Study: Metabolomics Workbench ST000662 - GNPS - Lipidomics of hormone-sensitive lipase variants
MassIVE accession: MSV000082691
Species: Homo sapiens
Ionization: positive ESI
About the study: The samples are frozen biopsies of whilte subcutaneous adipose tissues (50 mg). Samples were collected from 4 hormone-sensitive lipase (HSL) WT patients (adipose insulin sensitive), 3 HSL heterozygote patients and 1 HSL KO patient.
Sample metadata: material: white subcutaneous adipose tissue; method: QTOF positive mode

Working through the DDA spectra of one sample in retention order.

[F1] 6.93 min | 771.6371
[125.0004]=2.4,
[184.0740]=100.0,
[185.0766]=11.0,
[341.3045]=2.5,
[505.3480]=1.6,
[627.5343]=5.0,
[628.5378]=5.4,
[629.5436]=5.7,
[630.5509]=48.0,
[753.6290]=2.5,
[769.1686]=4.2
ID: sphingomyelin; SM 39:2;O2; C44H87N2O6P; [M+H]+.
Fragment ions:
  m/z 184.0740 C5H15NO4P+

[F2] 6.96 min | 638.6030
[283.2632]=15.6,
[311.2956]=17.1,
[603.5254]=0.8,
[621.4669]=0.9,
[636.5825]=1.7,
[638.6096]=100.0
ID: Composition C40H80NO4+; not identified further.
Fragment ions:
  m/z 283.2632 C18H35O2+
  m/z 311.2956 C20H39O2+
  m/z 638.6096 C40H80NO4+ (precursor)

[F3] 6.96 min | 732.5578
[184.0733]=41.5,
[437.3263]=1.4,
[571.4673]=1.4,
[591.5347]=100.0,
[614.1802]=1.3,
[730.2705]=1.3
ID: No annotation.

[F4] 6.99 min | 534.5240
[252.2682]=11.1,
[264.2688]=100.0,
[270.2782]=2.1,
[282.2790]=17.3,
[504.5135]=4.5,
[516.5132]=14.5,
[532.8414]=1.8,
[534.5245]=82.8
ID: Composition C35H68NO2+; not identified further. Likely class: Sphingolipids.
Fragment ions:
  m/z 252.2682 C17H34N+
  m/z 264.2688 C18H34N+
  m/z 282.2790 C18H36NO+
  m/z 504.5135 C34H66NO+
  m/z 516.5132 C35H66NO+
  m/z 534.5245 C35H68NO2+ (precursor)

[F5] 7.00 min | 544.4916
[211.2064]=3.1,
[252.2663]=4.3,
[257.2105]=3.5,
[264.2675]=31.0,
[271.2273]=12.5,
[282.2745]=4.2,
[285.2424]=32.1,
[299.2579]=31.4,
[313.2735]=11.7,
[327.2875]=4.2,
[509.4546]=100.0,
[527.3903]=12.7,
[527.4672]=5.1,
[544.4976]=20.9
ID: Composition C32H66NO5+; not identified further. Likely class: Glycerolipids.
Fragment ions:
  m/z 264.2675 C18H34N+
  m/z 271.2273 C16H31O3+
  m/z 285.2424 C17H33O3+
  m/z 299.2579 C18H35O3+
  m/z 313.2735 C19H37O3+
  m/z 509.4546 C32H61O4+
  m/z 527.4672 C32H63O5+
  m/z 544.4976 C32H66NO5+ (precursor)

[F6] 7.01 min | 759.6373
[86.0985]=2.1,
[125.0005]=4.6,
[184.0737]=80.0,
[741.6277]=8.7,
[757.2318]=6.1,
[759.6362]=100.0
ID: [M+H]+ of SM 38:1;O2, C43H87N2O6P (rule-based lipid annotation).
Fragment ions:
  m/z 125.0005 C2H6O4P+
  m/z 184.0737 C5H15NO4P+
  m/z 741.6277 C43H86N2O5P+
  m/z 759.6362 C43H88N2O6P+ (precursor)

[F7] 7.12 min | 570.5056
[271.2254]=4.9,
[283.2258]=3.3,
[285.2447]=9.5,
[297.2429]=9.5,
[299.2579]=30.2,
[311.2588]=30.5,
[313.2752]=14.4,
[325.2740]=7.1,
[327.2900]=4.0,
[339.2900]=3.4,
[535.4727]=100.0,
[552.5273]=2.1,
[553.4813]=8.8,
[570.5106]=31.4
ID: diacylglycerol; DG 31:1; C34H64O5; [M+NH4]+. Only the total of carbons and double bonds is known.
Fragment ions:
  m/z 271.2254 C16H31O3+
  m/z 297.2429 C18H33O3+
  m/z 299.2579 C18H35O3+
  m/z 311.2588 C19H35O3+
  m/z 313.2752 C19H37O3+
  m/z 325.2740 C20H37O3+
  m/z 327.2900 C20H39O3+
  m/z 535.4727 C34H63O4+
  m/z 553.4813 C34H65O5+
  m/z 570.5106 C34H68NO5+ (precursor)

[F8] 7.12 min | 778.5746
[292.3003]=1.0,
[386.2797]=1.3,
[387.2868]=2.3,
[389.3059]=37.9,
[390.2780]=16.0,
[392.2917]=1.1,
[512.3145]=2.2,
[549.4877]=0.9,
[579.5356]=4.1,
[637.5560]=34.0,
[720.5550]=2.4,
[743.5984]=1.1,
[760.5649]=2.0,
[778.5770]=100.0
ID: Likely formula C45H80NO7P ([M+H]+, ion C45H81NO7P+). Likely class: Glycerophospholipids.
Fragment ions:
  m/z 389.3059 C25H41O3+
  m/z 512.3145 C27H47NO6P+
  m/z 579.5356 C37H71O4+
  m/z 637.5560 C43H73O3+
  m/z 760.5649 C45H79NO6P+
  m/z 778.5770 C45H81NO7P+ (precursor)

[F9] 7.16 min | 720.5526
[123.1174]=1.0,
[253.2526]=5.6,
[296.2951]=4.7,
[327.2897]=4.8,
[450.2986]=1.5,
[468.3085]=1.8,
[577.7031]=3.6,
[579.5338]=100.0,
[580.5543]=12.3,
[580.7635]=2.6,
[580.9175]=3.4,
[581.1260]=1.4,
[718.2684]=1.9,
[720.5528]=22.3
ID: Fragments are those of a phosphatidylethanolamine. Mass fits PE 34:0, C39H78NO8P, as [M+H]+.
Fragment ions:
  m/z 253.2526 C17H33O+
  m/z 296.2951 C19H38NO+
  m/z 327.2897 C20H39O3+
  m/z 579.5338 C37H71O4+
  m/z 720.5528 C39H79NO8P+ (precursor)

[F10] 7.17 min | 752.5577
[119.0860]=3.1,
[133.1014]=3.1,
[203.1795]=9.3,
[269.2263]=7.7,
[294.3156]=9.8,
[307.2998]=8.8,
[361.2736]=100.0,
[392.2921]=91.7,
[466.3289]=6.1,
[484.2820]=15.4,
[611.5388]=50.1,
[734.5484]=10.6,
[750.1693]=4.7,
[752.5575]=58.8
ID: [M+H]+ of PE O-38:5, C43H78NO7P.
Fragment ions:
  m/z 203.1795 C15H23+
  m/z 269.2263 C20H29+
  m/z 294.3156 C20H40N+
  m/z 307.2998 C21H39O+
  m/z 361.2736 C23H37O3+
  m/z 392.2921 C20H43NO4P+
  m/z 466.3289 C23H49NO6P+
  m/z 484.2820 C25H43NO6P+
  m/z 611.5388 C41H71O3+
  m/z 734.5484 C43H77NO6P+
  m/z 752.5575 C43H79NO7P+ (precursor)

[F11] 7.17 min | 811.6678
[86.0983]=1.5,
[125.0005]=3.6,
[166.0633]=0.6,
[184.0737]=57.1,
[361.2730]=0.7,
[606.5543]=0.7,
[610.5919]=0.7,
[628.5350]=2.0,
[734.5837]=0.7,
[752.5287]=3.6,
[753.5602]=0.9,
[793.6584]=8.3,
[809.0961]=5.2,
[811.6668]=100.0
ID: [M+H]+ of SM 42:3;O2, C47H91N2O6P (rule-based lipid annotation).
Fragment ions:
  m/z 125.0005 C2H6O4P+
  m/z 184.0737 C5H15NO4P+
  m/z 793.6584 C47H90N2O5P+
  m/z 811.6668 C47H92N2O6P+ (precursor)

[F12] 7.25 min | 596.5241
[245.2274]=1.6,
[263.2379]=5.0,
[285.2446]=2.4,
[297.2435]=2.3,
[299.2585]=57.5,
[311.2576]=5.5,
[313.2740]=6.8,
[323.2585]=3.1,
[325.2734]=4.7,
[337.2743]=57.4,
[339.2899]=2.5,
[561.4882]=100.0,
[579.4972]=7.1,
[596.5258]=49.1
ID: Fragments are those of a diacylglycerol. Mass fits DG 15:0_18:2, C36H66O5, as [M+NH4]+.
Fragment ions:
  m/z 263.2379 C18H31O+
  m/z 299.2585 C18H35O3+
  m/z 311.2576 C19H35O3+
  m/z 313.2740 C19H37O3+
  m/z 325.2734 C20H37O3+
  m/z 337.2743 C21H37O3+
  m/z 561.4882 C36H65O4+
  m/z 579.4972 C36H67O5+
  m/z 596.5258 C36H70NO5+ (precursor)

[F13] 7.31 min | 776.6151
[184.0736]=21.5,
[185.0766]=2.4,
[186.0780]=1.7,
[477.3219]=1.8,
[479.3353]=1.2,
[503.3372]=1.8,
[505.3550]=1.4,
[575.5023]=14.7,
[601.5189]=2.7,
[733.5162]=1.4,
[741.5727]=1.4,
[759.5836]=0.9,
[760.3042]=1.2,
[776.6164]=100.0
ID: Fragments are those of a phosphatidylcholine. Mass fits PC 35:0, C43H86NO8P, as [M+H]+. Sum composition; the individual chains are not resolved.
Fragment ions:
  m/z 184.0736 C5H15NO4P+
  m/z 776.6164 C43H87NO8P+ (precursor)

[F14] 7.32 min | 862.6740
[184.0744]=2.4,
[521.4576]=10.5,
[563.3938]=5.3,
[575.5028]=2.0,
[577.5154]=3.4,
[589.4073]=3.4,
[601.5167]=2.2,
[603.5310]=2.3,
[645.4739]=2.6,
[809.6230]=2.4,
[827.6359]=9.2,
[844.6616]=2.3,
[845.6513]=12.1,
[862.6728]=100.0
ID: Not annotated.

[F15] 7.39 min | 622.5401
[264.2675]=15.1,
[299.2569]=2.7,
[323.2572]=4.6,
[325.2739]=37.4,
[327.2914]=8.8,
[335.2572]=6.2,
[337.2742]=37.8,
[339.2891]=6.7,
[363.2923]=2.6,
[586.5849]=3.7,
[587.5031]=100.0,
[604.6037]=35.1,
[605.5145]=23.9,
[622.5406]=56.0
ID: Head-group and chain ions give diacylglycerol: DG 17:1_18:2, C38H68O5, [M+NH4]+.
Fragment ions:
  m/z 264.2675 C18H34N+
  m/z 323.2572 C20H35O3+
  m/z 325.2739 C20H37O3+
  m/z 327.2914 C20H39O3+
  m/z 335.2572 C21H35O3+
  m/z 337.2742 C21H37O3+
  m/z 339.2891 C21H39O3+
  m/z 587.5031 C38H67O4+
  m/z 605.5145 C38H69O5+
  m/z 622.5406 C38H72NO5+ (precursor)

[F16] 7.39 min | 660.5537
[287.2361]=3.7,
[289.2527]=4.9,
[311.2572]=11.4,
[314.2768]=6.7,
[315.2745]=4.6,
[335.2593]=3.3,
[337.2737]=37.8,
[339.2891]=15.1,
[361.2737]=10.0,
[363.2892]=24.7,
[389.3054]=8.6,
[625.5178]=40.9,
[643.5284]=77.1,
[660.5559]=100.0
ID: Level 3: DG 38:5 | C41H70O5 | [M+NH4]+.
Fragment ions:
  m/z 287.2361 C20H31O+
  m/z 289.2527 C20H33O+
  m/z 311.2572 C19H35O3+
  m/z 335.2593 C21H35O3+
  m/z 337.2737 C21H37O3+
  m/z 339.2891 C21H39O3+
  m/z 361.2737 C23H37O3+
  m/z 363.2892 C23H39O3+
  m/z 389.3054 C25H41O3+
  m/z 625.5178 C41H69O4+
  m/z 643.5284 C41H71O5+
  m/z 660.5559 C41H74NO5+ (precursor)

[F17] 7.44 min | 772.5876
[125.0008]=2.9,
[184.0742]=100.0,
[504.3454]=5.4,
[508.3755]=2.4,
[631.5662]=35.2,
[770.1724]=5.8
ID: Composition C43H83NO8P+; not identified further. Likely class: Glycerophospholipids.
Fragment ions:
  m/z 184.0742 C5H15NO4P+
  m/z 504.3454 C26H51NO6P+
  m/z 631.5662 C41H75O4+

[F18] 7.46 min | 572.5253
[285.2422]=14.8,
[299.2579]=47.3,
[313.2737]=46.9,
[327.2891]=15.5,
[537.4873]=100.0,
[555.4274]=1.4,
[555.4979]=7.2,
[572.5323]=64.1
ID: Head-group and chain ions give diacylglycerol: DG 15:0_16:0, C34H66O5, [M+NH4]+.
Fragment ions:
  m/z 285.2422 C17H33O3+
  m/z 299.2579 C18H35O3+
  m/z 313.2737 C19H37O3+
  m/z 327.2891 C20H39O3+
  m/z 537.4873 C34H65O4+
  m/z 555.4979 C34H67O5+
  m/z 572.5323 C34H70NO5+ (precursor)

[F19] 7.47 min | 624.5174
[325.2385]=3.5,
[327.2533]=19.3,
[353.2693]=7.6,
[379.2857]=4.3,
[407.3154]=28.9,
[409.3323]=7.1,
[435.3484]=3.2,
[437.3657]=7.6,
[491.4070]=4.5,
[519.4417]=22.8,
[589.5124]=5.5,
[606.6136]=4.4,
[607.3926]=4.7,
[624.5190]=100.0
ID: [M+NH4]+ of TG 34:2, C37H66O6 (rule-based lipid annotation).
Fragment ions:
  m/z 325.2385 C19H33O4+
  m/z 327.2533 C19H35O4+
  m/z 353.2693 C21H37O4+
  m/z 379.2857 C23H39O4+
  m/z 407.3154 C25H43O4+
  m/z 409.3323 C25H45O4+
  m/z 435.3484 C27H47O4+
  m/z 437.3657 C27H49O4+
  m/z 491.4070 C31H55O4+
  m/z 519.4417 C33H59O4+
  m/z 624.5190 C37H70NO6+ (precursor)

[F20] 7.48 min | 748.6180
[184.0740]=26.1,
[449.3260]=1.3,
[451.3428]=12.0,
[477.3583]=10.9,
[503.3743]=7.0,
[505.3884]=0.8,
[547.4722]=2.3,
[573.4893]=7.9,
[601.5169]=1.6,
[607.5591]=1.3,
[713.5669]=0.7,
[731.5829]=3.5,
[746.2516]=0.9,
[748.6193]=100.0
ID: ether phosphatidylcholine; PC O-34:0; C42H86NO7P; [M+H]+.
Fragment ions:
  m/z 184.0740 C5H15NO4P+
  m/z 601.5169 C39H69O4+
  m/z 748.6193 C42H87NO7P+ (precursor)

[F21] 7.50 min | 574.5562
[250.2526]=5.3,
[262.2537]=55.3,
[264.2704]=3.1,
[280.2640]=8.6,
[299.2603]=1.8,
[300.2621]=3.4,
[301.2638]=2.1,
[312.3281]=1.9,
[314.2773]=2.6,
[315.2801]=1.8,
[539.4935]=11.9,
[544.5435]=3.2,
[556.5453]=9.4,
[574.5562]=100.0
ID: Composition C38H72NO2+; not identified further. Likely class: Fatty Acyls.
Fragment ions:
  m/z 250.2526 C17H32N+
  m/z 262.2537 C18H32N+
  m/z 264.2704 C18H34N+
  m/z 280.2640 C18H34NO+
  m/z 544.5435 C37H70NO+
  m/z 556.5453 C38H70NO+
  m/z 574.5562 C38H72NO2+ (precursor)

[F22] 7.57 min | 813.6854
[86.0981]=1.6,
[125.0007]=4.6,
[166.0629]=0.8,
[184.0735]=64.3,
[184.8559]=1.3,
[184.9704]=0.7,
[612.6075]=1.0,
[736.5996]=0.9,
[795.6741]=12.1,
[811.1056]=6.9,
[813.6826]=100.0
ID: sphingomyelin; SM 42:2;O2; C47H93N2O6P; [M+H]+. Only the total of carbons and double bonds is known.
Fragment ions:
  m/z 125.0007 C2H6O4P+
  m/z 184.0735 C5H15NO4P+
  m/z 795.6741 C47H92N2O5P+
  m/z 813.6826 C47H94N2O6P+ (precursor)

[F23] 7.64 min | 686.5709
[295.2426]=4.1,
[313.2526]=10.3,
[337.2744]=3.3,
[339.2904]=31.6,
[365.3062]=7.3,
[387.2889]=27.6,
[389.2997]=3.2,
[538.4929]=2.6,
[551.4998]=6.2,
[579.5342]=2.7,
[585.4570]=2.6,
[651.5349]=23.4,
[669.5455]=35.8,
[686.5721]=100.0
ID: Lipid: DG 18:1_22:5 (C43H72O5, [M+NH4]+).
Fragment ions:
  m/z 295.2426 C22H31+
  m/z 313.2526 C22H33O+
  m/z 337.2744 C21H37O3+
  m/z 339.2904 C21H39O3+
  m/z 365.3062 C23H41O3+
  m/z 387.2889 C25H39O3+
  m/z 579.5342 C37H71O4+
  m/z 651.5349 C43H71O4+
  m/z 669.5455 C43H73O5+
  m/z 686.5721 C43H76NO5+ (precursor)

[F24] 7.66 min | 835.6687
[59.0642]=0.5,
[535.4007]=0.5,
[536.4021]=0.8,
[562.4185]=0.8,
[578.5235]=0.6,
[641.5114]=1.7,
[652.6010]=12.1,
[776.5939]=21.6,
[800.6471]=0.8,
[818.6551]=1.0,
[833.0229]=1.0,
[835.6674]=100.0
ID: [M+Na]+ of SM 42:2;O2, C47H93N2O6P.
Fragment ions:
  m/z 776.5939 C44H84NNaO6P+
  m/z 835.6674 C47H93N2NaO6P+ (precursor)

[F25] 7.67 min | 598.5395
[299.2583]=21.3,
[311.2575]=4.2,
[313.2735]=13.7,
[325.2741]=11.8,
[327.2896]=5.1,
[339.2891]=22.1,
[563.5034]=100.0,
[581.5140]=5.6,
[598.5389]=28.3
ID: diacylglycerol; DG 33:1; C36H68O5; [M+NH4]+.
Fragment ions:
  m/z 299.2583 C18H35O3+
  m/z 311.2575 C19H35O3+
  m/z 313.2735 C19H37O3+
  m/z 325.2741 C20H37O3+
  m/z 327.2896 C20H39O3+
  m/z 339.2891 C21H39O3+
  m/z 563.5034 C36H67O4+
  m/z 581.5140 C36H69O5+
  m/z 598.5389 C36H72NO5+ (precursor)

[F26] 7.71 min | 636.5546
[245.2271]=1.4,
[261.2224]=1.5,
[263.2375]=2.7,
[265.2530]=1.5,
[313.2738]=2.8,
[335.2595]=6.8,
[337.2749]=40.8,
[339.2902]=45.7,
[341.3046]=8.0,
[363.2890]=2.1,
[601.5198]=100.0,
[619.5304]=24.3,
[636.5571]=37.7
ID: [M+NH4]+ of DG 18:1_18:2, C39H70O5 (rule-based lipid annotation).
Fragment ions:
  m/z 335.2595 C21H35O3+
  m/z 337.2749 C21H37O3+
  m/z 339.2902 C21H39O3+
  m/z 341.3046 C21H41O3+
  m/z 601.5198 C39H69O4+
  m/z 619.5304 C39H71O5+
  m/z 636.5571 C39H74NO5+ (precursor)

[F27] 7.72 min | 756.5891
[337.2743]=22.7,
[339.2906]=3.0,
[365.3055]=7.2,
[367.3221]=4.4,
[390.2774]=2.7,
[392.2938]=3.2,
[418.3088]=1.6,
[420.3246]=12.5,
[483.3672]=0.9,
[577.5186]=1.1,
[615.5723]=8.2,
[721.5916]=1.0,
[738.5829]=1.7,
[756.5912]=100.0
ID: Likely formula C43H82NO7P ([M+H]+, ion C43H83NO7P+). Likely class: Glycerophospholipids.
Fragment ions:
  m/z 337.2743 C21H37O3+
  m/z 339.2906 C21H39O3+
  m/z 365.3055 C23H41O3+
  m/z 367.3221 C23H43O3+
  m/z 418.3088 C22H45NO4P+
  m/z 420.3246 C22H47NO4P+
  m/z 577.5186 C37H69O4+
  m/z 615.5723 C41H75O3+
  m/z 738.5829 C43H81NO6P+
  m/z 756.5912 C43H83NO7P+ (precursor)

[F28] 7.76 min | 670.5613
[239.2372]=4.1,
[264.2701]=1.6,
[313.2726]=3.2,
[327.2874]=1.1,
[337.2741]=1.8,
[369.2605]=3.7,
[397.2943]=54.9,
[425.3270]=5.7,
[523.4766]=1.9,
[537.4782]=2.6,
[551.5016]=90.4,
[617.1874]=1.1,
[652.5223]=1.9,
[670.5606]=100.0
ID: Best ion formula, uncertain: C39H76NO7+.
Fragment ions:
  m/z 239.2372 C16H31O+
  m/z 397.2943 C23H41O5+
  m/z 425.3270 C25H45O5+
  m/z 551.5016 C35H67O4+
  m/z 670.5606 C39H76NO7+ (precursor)

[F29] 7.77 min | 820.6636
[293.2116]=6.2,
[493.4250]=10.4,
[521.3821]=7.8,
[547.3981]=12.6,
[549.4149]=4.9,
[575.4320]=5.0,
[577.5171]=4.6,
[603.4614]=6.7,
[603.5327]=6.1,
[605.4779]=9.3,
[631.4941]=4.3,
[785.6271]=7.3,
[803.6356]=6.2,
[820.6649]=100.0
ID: Composition C49H90NO8+; not identified further.
Fragment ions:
  m/z 293.2116 C18H29O3+
  m/z 493.4250 C31H57O4+
  m/z 521.3821 C31H53O6+
  m/z 547.3981 C33H55O6+
  m/z 549.4149 C33H57O6+
  m/z 575.4320 C35H59O6+
  m/z 577.5171 C37H69O4+
  m/z 603.4614 C37H63O6+
  m/z 603.5327 C39H71O4+
  m/z 605.4779 C37H65O6+
  m/z 631.4941 C39H67O6+
  m/z 785.6271 C49H85O7+
  m/z 803.6356 C49H87O8+
  m/z 820.6649 C49H90NO8+ (precursor)

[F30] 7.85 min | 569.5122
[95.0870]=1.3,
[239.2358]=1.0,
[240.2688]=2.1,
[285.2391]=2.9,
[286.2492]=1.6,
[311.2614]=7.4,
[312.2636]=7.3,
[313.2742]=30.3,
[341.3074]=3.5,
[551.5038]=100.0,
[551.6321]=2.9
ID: Best ion formula, uncertain: C35H69O5+.
Fragment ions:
  m/z 313.2742 C19H37O3+
  m/z 551.5038 C35H67O4+

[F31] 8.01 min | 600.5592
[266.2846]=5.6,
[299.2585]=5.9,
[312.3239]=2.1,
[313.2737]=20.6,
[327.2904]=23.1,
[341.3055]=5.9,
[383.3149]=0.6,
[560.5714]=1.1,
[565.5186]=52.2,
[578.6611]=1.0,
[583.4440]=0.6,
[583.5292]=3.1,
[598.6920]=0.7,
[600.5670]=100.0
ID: Level 4: C36H70O5 | [M+NH4]+.
Fragment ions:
  m/z 266.2846 C18H36N+
  m/z 299.2585 C18H35O3+
  m/z 313.2737 C19H37O3+
  m/z 327.2904 C20H39O3+
  m/z 341.3055 C21H41O3+
  m/z 565.5186 C36H69O4+
  m/z 583.5292 C36H71O5+

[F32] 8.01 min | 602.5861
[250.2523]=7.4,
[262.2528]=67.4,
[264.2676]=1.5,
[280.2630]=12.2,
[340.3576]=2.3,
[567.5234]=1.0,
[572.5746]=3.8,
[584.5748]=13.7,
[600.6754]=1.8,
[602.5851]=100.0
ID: Composition C40H76NO2+; not identified further. Likely class: Fatty Acyls.
Fragment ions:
  m/z 250.2523 C17H32N+
  m/z 262.2528 C18H32N+
  m/z 280.2630 C18H34NO+
  m/z 572.5746 C39H74NO+
  m/z 584.5748 C40H74NO+
  m/z 602.5851 C40H76NO2+ (precursor)

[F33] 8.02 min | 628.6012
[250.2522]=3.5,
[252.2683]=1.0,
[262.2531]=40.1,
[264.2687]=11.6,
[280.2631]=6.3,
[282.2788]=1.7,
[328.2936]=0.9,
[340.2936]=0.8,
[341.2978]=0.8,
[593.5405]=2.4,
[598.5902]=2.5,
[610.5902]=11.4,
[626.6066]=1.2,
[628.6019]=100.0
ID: Composition C42H78NO2+; not identified further.
Fragment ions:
  m/z 250.2522 C17H32N+
  m/z 262.2531 C18H32N+
  m/z 264.2687 C18H34N+
  m/z 280.2631 C18H34NO+
  m/z 282.2788 C18H36NO+
  m/z 598.5902 C41H76NO+
  m/z 610.5902 C42H76NO+
  m/z 628.6019 C42H78NO2+ (precursor)
